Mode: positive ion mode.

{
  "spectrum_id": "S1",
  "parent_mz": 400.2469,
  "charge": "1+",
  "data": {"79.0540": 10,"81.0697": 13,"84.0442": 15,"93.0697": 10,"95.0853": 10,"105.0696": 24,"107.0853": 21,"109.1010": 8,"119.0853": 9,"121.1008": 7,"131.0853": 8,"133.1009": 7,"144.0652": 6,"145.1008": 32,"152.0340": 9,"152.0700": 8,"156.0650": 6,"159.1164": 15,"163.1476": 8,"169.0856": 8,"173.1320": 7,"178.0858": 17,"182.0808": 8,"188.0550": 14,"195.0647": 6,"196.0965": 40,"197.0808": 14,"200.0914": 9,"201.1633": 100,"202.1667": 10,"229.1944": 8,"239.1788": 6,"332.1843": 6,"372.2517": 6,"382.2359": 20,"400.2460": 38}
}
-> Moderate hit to Altersetin, CC=CC=CC1C=CC2CC(C)CCC2C1(C)C(O)=C1C(=O)C(C(C)O)N=C1O; C24H33NO4 as [M+H]+. The formula is firmer than the structure. Alternative with the same formula: CC=CC=CC1C=CC2CC(C)CCC2C1(C)C(=O)c1c(O)[nH]c(C(C)O)c1O. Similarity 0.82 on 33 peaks. Observed at 494 s.
Assigned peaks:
- 79.0540 C6H7+
- 81.0697 C6H9+
- 84.0442 C4H6NO+
- 93.0697 C7H9+
- 95.0853 C7H11+
- 105.0696 C8H9+
- 107.0853 C8H11+
- 109.1010 C8H13+
- 119.0853 C9H11+
- 121.1008 C9H13+
- 131.0853 C10H11+
- 133.1009 C10H13+
- 145.1008 C11H13+
- 152.0340 C7H6NO3+
- 152.0700 C8H10NO2+
- 156.0650 C7H10NO3+
- 159.1164 C12H15+
- 163.1476 C12H19+
- 173.1320 C13H17+
- 178.0858 C10H12NO2+
- 182.0808 C9H12NO3+
- 196.0965 C10H14NO3+
- 201.1633 C15H21+
- 332.1843 C19H26NO4+
- 382.2359 C24H32NO3+
- 400.2460 C24H34NO4+ precursor

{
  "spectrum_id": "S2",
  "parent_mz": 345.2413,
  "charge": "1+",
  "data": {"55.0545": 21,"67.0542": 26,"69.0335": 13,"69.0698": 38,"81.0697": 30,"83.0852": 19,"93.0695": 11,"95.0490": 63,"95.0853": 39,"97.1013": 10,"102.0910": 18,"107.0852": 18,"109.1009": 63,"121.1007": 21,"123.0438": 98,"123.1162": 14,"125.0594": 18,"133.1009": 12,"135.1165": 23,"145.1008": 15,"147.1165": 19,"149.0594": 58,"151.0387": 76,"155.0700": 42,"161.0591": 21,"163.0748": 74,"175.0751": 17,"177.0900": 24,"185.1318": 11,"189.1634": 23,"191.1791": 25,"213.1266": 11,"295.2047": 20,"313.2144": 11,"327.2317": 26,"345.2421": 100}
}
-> Composition C22H33O3+; not identified further. Likely class: Prenol lipids. Confidence 1.00. Observed at 503 s.
Assigned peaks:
- 55.0545 C4H7+
- 67.0542 C5H7+
- 69.0335 C4H5O+
- 69.0698 C5H9+
- 81.0697 C6H9+
- 83.0852 C6H11+
- 93.0695 C7H9+
- 95.0490 C6H7O+
- 95.0853 C7H11+
- 97.1013 C7H13+
- 107.0852 C8H11+
- 109.1009 C8H13+
- 121.1007 C9H13+
- 123.0438 C7H7O2+
- 123.1162 C9H15+
- 125.0594 C7H9O2+
- 133.1009 C10H13+
- 135.1165 C10H15+
- 145.1008 C11H13+
- 147.1165 C11H15+
- 149.0594 C9H9O2+
- 151.0387 C8H7O3+
- 155.0700 C8H11O3+
- 161.0591 C10H9O2+
- 163.0748 C10H11O2+
- 175.0751 C11H11O2+
- 177.0900 C11H13O2+
- 185.1318 C14H17+
- 189.1634 C14H21+
- 191.1791 C14H23+
- 213.1266 C15H17O+
- 295.2047 C21H27O+
- 327.2317 C22H31O2+
- 345.2421 C22H33O3+ precursor

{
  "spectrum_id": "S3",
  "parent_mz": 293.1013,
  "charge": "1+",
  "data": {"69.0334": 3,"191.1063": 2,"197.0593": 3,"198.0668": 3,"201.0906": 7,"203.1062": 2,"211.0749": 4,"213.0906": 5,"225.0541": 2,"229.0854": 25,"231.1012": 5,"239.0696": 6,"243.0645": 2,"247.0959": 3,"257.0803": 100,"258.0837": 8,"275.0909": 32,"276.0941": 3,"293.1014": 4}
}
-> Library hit: Altenuene; C15H16O6; [M+H]+; COc1cc(O)c2c(c1)C1=CC(O)C(O)CC1(C)OC2=O. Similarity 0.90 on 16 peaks. Observed at 499 s.
Assigned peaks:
- 69.0334 C4H5O+
- 191.1063 C12H15O2+
- 197.0593 C13H9O2+
- 201.0906 C13H13O2+
- 203.1062 C13H15O2+
- 211.0749 C14H11O2+
- 213.0906 C14H13O2+
- 225.0541 C14H9O3+
- 229.0854 C14H13O3+
- 231.1012 C14H15O3+
- 239.0696 C15H11O3+
- 257.0803 C15H13O4+
- 275.0909 C15H15O5+
- 293.1014 C15H17O6+ precursor

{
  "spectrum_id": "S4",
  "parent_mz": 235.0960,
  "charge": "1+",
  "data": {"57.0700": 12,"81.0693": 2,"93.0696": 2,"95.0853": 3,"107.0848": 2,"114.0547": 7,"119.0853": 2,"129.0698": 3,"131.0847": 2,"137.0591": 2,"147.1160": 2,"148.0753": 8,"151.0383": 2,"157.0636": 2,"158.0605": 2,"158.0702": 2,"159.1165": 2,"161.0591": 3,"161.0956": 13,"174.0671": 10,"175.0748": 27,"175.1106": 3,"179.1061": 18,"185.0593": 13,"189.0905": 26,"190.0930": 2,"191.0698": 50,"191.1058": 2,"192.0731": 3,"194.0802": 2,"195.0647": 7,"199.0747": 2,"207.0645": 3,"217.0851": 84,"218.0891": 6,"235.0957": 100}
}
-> Ion C13H15O4+, likely [M+H]+ of C13H14O4; structure open. Confidence 0.84. Observed at 493 s.
Assigned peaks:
- 57.0700 C4H9+
- 161.0956 C11H13O+
- 174.0671 C11H10O2+•
- 175.0748 C11H11O2+
- 179.1061 C11H15O2+
- 185.0593 C12H9O2+
- 189.0905 C12H13O2+
- 191.0698 C11H11O3+
- 195.0647 C10H11O4+
- 217.0851 C13H13O3+
- 235.0957 C13H15O4+ precursor

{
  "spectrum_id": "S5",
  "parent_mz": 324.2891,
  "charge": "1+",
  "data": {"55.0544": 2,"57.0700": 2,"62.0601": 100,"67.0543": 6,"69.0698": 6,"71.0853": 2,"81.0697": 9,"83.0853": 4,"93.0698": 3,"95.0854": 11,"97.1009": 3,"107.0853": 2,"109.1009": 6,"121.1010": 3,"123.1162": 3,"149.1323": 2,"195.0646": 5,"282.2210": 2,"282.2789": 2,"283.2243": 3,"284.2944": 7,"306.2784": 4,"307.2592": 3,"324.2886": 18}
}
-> [M+H]+ of NAE 18:2, C20H37NO2. Confidence 0.97. Observed at 500 s.
Assigned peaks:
- 62.0601 C2H8NO+
- 67.0543 C5H7+
- 69.0698 C5H9+
- 81.0697 C6H9+
- 95.0854 C7H11+
- 109.1009 C8H13+
- 306.2784 C20H36NO+
- 324.2886 C20H38NO2+ precursor

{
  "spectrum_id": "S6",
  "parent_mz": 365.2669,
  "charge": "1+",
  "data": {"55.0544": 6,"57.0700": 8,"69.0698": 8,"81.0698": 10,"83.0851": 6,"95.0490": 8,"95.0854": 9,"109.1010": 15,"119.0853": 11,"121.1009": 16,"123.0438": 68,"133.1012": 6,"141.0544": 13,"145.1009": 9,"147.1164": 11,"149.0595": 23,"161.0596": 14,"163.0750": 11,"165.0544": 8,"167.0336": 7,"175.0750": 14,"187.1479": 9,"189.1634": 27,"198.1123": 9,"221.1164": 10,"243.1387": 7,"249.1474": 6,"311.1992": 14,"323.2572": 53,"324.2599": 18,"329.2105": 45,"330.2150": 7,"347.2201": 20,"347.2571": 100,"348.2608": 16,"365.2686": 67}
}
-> Composition C22H37O4+; not identified further. Confidence 1.00. Observed at 503 s.
Assigned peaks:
- 55.0544 C4H7+
- 57.0700 C4H9+
- 69.0698 C5H9+
- 81.0698 C6H9+
- 83.0851 C6H11+
- 95.0490 C6H7O+
- 95.0854 C7H11+
- 109.1010 C8H13+
- 119.0853 C9H11+
- 121.1009 C9H13+
- 123.0438 C7H7O2+
- 133.1012 C10H13+
- 141.0544 C7H9O3+
- 145.1009 C11H13+
- 147.1164 C11H15+
- 149.0595 C9H9O2+
- 161.0596 C10H9O2+
- 163.0750 C10H11O2+
- 165.0544 C9H9O3+
- 167.0336 C8H7O4+
- 175.0750 C11H11O2+
- 187.1479 C14H19+
- 189.1634 C14H21+
- 221.1164 C13H17O3+
- 249.1474 C15H21O3+
- 323.2572 C20H35O3+
- 347.2571 C22H35O3+
- 365.2686 C22H37O4+ precursor

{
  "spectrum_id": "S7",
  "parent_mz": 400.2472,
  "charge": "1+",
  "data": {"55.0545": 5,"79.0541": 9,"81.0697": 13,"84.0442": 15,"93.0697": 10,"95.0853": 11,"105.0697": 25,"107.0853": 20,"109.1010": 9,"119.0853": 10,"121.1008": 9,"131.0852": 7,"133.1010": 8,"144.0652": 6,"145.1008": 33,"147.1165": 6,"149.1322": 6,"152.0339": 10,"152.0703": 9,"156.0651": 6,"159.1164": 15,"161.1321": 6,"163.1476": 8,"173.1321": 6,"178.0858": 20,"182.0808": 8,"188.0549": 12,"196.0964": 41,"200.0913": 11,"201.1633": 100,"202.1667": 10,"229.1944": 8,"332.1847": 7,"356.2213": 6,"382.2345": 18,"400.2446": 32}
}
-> Tentative: Altersetin (C24H33NO4, [M+H]+), CC=CC=CC1C=CC2CC(C)CCC2C1(C)C(O)=C1C(=O)C(C(C)O)N=C1O, or a close isomer. Alternative with the same formula: CC=CC=CC1C=CC2CC(C)CCC2C1(C)C(=O)c1c(O)[nH]c(C(C)O)c1O. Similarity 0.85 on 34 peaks. Observed at 505 s.
Assigned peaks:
- 79.0541 C6H7+
- 81.0697 C6H9+
- 84.0442 C4H6NO+
- 93.0697 C7H9+
- 95.0853 C7H11+
- 105.0697 C8H9+
- 107.0853 C8H11+
- 109.1010 C8H13+
- 119.0853 C9H11+
- 121.1008 C9H13+
- 131.0852 C10H11+
- 133.1010 C10H13+
- 145.1008 C11H13+
- 147.1165 C11H15+
- 152.0339 C7H6NO3+
- 152.0703 C8H10NO2+
- 156.0651 C7H10NO3+
- 159.1164 C12H15+
- 161.1321 C12H17+
- 163.1476 C12H19+
- 173.1321 C13H17+
- 178.0858 C10H12NO2+
- 182.0808 C9H12NO3+
- 196.0964 C10H14NO3+
- 201.1633 C15H21+
- 332.1847 C19H26NO4+
- 400.2446 C24H34NO4+ precursor

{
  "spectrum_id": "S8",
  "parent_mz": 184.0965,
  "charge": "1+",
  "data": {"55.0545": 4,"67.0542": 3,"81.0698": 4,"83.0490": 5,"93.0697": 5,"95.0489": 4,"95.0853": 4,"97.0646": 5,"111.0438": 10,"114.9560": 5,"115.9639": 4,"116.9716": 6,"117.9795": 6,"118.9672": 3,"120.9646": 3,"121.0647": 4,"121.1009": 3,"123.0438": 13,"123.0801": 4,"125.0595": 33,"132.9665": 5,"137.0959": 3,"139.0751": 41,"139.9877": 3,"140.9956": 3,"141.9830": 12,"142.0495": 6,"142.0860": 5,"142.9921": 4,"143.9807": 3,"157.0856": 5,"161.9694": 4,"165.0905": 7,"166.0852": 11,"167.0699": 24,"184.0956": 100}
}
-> Composition C9H14NO3+; not identified further. Confidence 0.99. Observed at 508 s.
Assigned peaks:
- 55.0545 C4H7+
- 67.0542 C5H7+
- 81.0698 C6H9+
- 83.0490 C5H7O+
- 93.0697 C7H9+
- 95.0489 C6H7O+
- 95.0853 C7H11+
- 97.0646 C6H9O+
- 111.0438 C6H7O2+
- 121.0647 C8H9O+
- 123.0438 C7H7O2+
- 123.0801 C8H11O+
- 125.0595 C7H9O2+
- 139.0751 C8H11O2+
- 142.0495 C6H8NO3+
- 142.0860 C7H12NO2+
- 157.0856 C8H13O3+
- 166.0852 C9H12NO2+
- 167.0699 C9H11O3+
- 184.0956 C9H14NO3+ precursor

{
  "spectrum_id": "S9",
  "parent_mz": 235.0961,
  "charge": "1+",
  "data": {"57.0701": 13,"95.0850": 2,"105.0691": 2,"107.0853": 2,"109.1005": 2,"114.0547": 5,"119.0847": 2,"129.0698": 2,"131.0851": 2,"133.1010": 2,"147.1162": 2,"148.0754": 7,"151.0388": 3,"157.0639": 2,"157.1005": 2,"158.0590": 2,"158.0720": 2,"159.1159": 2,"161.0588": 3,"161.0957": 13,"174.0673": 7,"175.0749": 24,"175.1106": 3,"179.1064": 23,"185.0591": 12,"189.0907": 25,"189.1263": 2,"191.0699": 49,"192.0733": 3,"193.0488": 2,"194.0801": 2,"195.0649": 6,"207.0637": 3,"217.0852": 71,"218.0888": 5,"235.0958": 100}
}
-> Ion C13H15O4+, likely [M+H]+ of C13H14O4; structure open. Confidence 0.84. Observed at 505 s.
Assigned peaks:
- 57.0701 C4H9+
- 151.0388 C8H7O3+
- 161.0588 C10H9O2+
- 161.0957 C11H13O+
- 174.0673 C11H10O2+•
- 175.0749 C11H11O2+
- 179.1064 C11H15O2+
- 185.0591 C12H9O2+
- 189.0907 C12H13O2+
- 191.0699 C11H11O3+
- 195.0649 C10H11O4+
- 217.0852 C13H13O3+
- 235.0958 C13H15O4+ precursor

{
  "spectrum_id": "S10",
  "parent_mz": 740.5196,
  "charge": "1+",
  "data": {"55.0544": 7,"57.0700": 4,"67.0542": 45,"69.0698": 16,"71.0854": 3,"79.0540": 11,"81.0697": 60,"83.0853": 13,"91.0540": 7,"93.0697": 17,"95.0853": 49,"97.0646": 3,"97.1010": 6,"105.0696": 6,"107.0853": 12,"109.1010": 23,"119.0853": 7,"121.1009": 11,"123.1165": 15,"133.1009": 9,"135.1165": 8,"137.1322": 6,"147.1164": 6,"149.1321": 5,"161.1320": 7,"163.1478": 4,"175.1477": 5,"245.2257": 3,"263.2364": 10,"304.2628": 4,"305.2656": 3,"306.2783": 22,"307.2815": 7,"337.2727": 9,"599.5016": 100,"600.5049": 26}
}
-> Level 3: PE 36:4 | C41H74NO8P | [M+H]+. Sum composition; the individual chains are not resolved. Observed at 495 s.
Assigned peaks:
- 55.0544 C4H7+
- 67.0542 C5H7+
- 69.0698 C5H9+
- 79.0540 C6H7+
- 81.0697 C6H9+
- 83.0853 C6H11+
- 91.0540 C7H7+
- 93.0697 C7H9+
- 95.0853 C7H11+
- 97.1010 C7H13+
- 105.0696 C8H9+
- 107.0853 C8H11+
- 109.1010 C8H13+
- 119.0853 C9H11+
- 121.1009 C9H13+
- 123.1165 C9H15+
- 133.1009 C10H13+
- 135.1165 C10H15+
- 137.1322 C10H17+
- 147.1164 C11H15+
- 149.1321 C11H17+
- 161.1320 C12H17+
- 175.1477 C13H19+
- 263.2364 C18H31O+
- 304.2628 C20H34NO+
- 306.2783 C20H36NO+
- 337.2727 C21H37O3+
- 599.5016 C39H67O4+

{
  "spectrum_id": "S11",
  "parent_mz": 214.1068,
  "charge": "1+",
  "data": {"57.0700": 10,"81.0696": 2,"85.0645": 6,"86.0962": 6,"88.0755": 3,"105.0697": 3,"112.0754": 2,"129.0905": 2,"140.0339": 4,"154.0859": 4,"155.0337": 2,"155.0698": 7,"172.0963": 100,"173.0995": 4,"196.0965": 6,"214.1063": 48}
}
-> Composition C10H16NO4+; not identified further. Confidence 1.00. Observed at 493 s.
Assigned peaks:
- 57.0700 C4H9+
- 85.0645 C5H9O+
- 86.0962 C5H12N+
- 140.0339 C6H6NO3+
- 155.0698 C8H11O3+
- 172.0963 C8H14NO3+
- 196.0965 C10H14NO3+
- 214.1063 C10H16NO4+ precursor

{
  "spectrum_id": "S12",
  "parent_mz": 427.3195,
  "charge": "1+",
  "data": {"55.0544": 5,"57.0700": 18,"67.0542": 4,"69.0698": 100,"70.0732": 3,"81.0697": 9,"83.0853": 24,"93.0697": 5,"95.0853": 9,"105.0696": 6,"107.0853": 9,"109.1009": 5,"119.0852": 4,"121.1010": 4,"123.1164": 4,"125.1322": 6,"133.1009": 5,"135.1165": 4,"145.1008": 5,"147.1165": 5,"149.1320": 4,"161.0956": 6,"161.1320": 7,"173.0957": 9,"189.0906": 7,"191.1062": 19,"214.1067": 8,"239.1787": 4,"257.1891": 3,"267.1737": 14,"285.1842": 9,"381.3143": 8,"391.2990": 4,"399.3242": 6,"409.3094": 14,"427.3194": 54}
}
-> Ion C28H43O3+, likely [M+H]+ of C28H42O3; structure open. Likely class: Steroids and steroid derivatives. Confidence 0.81. Observed at 506 s.
Assigned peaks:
- 55.0544 C4H7+
- 57.0700 C4H9+
- 69.0698 C5H9+
- 81.0697 C6H9+
- 83.0853 C6H11+
- 93.0697 C7H9+
- 95.0853 C7H11+
- 105.0696 C8H9+
- 107.0853 C8H11+
- 109.1009 C8H13+
- 121.1010 C9H13+
- 123.1164 C9H15+
- 125.1322 C9H17+
- 133.1009 C10H13+
- 145.1008 C11H13+
- 147.1165 C11H15+
- 149.1320 C11H17+
- 161.0956 C11H13O+
- 161.1320 C12H17+
- 173.0957 C12H13O+
- 189.0906 C12H13O2+
- 191.1062 C12H15O2+
- 239.1787 C18H23+
- 267.1737 C19H23O+
- 285.1842 C19H25O2+
- 381.3143 C27H41O+
- 399.3242 C27H43O2+
- 409.3094 C28H41O2+
- 427.3194 C28H43O3+ precursor
Structure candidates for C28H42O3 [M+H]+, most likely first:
- 5,8-Epidioxyergosta-6,9(11),22-trien-3-ol, CC(C)C(C)C=CC(C)C1CCC2C34C=CC5(CC(O)CCC5(C)C3=CCC12C)OO4, p=7%
- CC(C)C(C)C=CC(C)C1CCC2C3C(=O)C4OC45CC(O)CCC5(C)C3=CCC12C, p=6%
- not listed, p=87%

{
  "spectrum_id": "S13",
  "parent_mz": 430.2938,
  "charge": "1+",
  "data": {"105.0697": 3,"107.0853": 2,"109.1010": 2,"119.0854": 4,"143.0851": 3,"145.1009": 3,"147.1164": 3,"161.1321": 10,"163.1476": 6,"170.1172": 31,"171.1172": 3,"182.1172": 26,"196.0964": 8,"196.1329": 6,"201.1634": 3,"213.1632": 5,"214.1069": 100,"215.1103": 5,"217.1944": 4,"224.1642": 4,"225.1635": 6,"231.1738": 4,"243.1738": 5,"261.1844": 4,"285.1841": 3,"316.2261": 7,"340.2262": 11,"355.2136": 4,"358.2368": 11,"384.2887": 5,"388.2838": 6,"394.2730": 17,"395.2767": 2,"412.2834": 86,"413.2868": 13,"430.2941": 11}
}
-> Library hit: CCC(C)c1c(O)c(C(=O)C2C3C(C)CC(C)CC3C=CC2C2(C)OC2C)c(O)n1C; C26H39NO4; [M+H]+. Observed at 499 s.
Assigned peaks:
- 105.0697 C8H9+
- 107.0853 C8H11+
- 109.1010 C8H13+
- 119.0854 C9H11+
- 143.0851 C11H11+
- 145.1009 C11H13+
- 147.1164 C11H15+
- 161.1321 C12H17+
- 163.1476 C12H19+
- 170.1172 C9H16NO2+ (piece *c1c(O)c(C(C)CC)n(C)c1O)
- 171.1172 C13H15+
- 182.1172 C10H16NO2+
- 196.0964 C10H14NO3+ (piece *C(=O)c1c(O)c(C(C)CC)n(C)c1O)
- 196.1329 C11H18NO2+
- 201.1634 C15H21+
- 213.1632 C16H21+
- 214.1069 C10H16NO4+
- 217.1944 C16H25+
- 224.1642 C13H22NO2+
- 225.1635 C17H21+
- 231.1738 C16H23O+
- 243.1738 C17H23O+
- 261.1844 C17H25O2+ (piece *C(=O)C1C2C(C)CC(C)CC2C=CC1C1(C)OC1C)
- 285.1841 C19H25O2+
- 316.2261 C20H30NO2+
- 340.2262 C22H30NO2+
- 358.2368 C22H32NO3+ (piece *C1C=CC2CC(C)CC(C)C2C1C(=O)c1c(O)c(C(C)CC)n(C)c1O)
- 384.2887 C25H38NO2+
- 388.2838 C24H38NO3+
- 394.2730 C26H36NO2+
- 412.2834 C26H38NO3+
- 430.2941 C26H40NO4+ precursor

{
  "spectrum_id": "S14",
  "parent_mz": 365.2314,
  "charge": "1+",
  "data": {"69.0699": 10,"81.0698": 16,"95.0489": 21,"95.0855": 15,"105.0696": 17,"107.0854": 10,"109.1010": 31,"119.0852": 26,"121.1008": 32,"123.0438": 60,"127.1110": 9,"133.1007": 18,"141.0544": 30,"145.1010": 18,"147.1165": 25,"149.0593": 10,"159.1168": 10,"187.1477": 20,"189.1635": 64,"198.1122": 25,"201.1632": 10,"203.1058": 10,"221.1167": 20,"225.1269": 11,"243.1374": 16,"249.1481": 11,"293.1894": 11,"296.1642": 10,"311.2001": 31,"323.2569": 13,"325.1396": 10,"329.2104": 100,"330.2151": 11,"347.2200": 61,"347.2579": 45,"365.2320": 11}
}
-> Composition C21H33O5+; not identified further. Confidence 1.00. Observed at 509 s.
Assigned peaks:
- 69.0699 C5H9+
- 81.0698 C6H9+
- 95.0489 C6H7O+
- 95.0855 C7H11+
- 105.0696 C8H9+
- 107.0854 C8H11+
- 109.1010 C8H13+
- 119.0852 C9H11+
- 121.1008 C9H13+
- 123.0438 C7H7O2+
- 127.1110 C8H15O+
- 133.1007 C10H13+
- 141.0544 C7H9O3+
- 145.1010 C11H13+
- 147.1165 C11H15+
- 149.0593 C9H9O2+
- 159.1168 C12H15+
- 187.1477 C14H19+
- 189.1635 C14H21+
- 201.1632 C15H21+
- 203.1058 C13H15O2+
- 221.1167 C13H17O3+
- 249.1481 C15H21O3+
- 293.1894 C21H25O+
- 311.2001 C21H27O2+
- 329.2104 C21H29O3+
- 347.2200 C21H31O4+
- 365.2320 C21H33O5+ precursor

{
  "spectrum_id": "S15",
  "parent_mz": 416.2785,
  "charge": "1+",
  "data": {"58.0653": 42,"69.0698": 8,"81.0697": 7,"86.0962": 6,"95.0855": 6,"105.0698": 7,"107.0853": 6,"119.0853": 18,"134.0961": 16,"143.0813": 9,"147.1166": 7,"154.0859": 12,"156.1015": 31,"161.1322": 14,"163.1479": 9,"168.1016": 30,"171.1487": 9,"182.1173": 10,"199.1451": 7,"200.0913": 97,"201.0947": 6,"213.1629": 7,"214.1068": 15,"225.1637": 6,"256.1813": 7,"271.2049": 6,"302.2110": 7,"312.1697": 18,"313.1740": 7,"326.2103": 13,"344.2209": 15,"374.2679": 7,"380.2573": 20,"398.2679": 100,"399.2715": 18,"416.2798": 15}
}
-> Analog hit: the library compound | CCC(C)c1c(O)c(C(=O)C2C3C(C)CC(C)CC3C=CC2C2(C)OC2C)c(O)n1C | [M+H]+ | delta -14.0157 | -CH2. So [M+H]+ of C25H37NO4. The formula is firmer than the structure. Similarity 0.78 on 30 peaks. Observed at 501 s.
Assigned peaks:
- 69.0698 C5H9+
- 81.0697 C6H9+
- 86.0962 C5H12N+
- 95.0855 C7H11+
- 105.0698 C8H9+
- 107.0853 C8H11+
- 119.0853 C9H11+
- 147.1166 C11H15+
- 154.0859 C8H12NO2+
- 156.1015 C8H14NO2+
- 161.1322 C12H17+
- 163.1479 C12H19+
- 168.1016 C9H14NO2+
- 182.1173 C10H16NO2+
- 200.0913 C9H14NO4+
- 213.1629 C16H21+
- 214.1068 C10H16NO4+
- 225.1637 C17H21+
- 302.2110 C19H28NO2+
- 326.2103 C21H28NO2+
- 344.2209 C21H30NO3+
- 374.2679 C23H36NO3+
- 380.2573 C25H34NO2+
- 398.2679 C25H36NO3+
- 416.2798 C25H38NO4+ precursor

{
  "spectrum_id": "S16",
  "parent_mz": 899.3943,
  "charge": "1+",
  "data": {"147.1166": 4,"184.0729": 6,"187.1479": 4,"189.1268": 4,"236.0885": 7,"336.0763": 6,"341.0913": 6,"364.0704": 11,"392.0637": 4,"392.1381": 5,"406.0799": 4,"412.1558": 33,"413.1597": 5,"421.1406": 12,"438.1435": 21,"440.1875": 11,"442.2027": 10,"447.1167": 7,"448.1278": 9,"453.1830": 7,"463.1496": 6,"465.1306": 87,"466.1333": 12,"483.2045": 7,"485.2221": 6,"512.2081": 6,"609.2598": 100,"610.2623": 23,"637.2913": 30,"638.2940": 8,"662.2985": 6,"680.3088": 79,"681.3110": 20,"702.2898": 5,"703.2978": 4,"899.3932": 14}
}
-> Unknown. Observed at 506 s.

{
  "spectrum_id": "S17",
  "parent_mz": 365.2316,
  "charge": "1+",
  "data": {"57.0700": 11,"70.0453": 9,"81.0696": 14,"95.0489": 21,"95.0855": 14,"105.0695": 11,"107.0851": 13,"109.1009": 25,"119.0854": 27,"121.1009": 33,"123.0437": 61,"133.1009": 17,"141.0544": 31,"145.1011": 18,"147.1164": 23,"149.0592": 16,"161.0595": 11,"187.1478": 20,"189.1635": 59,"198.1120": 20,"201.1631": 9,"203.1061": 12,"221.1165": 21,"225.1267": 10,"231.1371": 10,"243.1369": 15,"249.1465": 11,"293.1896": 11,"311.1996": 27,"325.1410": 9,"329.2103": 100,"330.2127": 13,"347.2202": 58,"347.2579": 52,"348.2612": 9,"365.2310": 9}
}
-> Composition C21H33O5+; not identified further. Confidence 1.00. Observed at 498 s.
Assigned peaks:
- 57.0700 C4H9+
- 81.0696 C6H9+
- 95.0489 C6H7O+
- 95.0855 C7H11+
- 105.0695 C8H9+
- 107.0851 C8H11+
- 109.1009 C8H13+
- 119.0854 C9H11+
- 121.1009 C9H13+
- 123.0437 C7H7O2+
- 133.1009 C10H13+
- 141.0544 C7H9O3+
- 145.1011 C11H13+
- 147.1164 C11H15+
- 149.0592 C9H9O2+
- 161.0595 C10H9O2+
- 187.1478 C14H19+
- 189.1635 C14H21+
- 201.1631 C15H21+
- 203.1061 C13H15O2+
- 221.1165 C13H17O3+
- 231.1371 C15H19O2+
- 293.1896 C21H25O+
- 311.1996 C21H27O2+
- 329.2103 C21H29O3+
- 347.2202 C21H31O4+
- 365.2310 C21H33O5+ precursor

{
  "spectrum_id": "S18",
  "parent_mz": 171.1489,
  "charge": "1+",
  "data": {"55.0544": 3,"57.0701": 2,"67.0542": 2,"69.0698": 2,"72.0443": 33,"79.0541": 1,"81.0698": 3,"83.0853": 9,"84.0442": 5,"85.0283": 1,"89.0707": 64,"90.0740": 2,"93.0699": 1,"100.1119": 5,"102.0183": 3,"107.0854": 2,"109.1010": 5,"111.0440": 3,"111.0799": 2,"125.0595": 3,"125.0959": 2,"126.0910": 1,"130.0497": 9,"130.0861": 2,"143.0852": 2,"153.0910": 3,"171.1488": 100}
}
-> Ion C9H19N2O+, likely [M+H]+ of C9H18N2O; structure open. Confidence 0.94. Observed at 498 s.
Assigned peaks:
- 55.0544 C4H7+
- 72.0443 C3H6NO+
- 81.0698 C6H9+
- 83.0853 C6H11+
- 84.0442 C4H6NO+
- 89.0707 C3H9N2O+
- 100.1119 C6H14N+
- 109.1010 C8H13+
- 171.1488 C9H19N2O+ precursor
Structure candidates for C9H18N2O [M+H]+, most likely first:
- 3-Cyclohexyl-1,1-dimethylurea, CN(C)C(=O)NC1CCCCC1, p=14%
- not listed, p=86%

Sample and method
Source: Alternaria
MS platform: Q Exactive
Material: fungal culture extract
Method: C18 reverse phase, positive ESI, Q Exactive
Time: 3 weeks
Extract: ethyl acetate
Project: Chemical and Genetic Fungal Diversity
Tags: LCMS, ALTERNARIA
MassIVE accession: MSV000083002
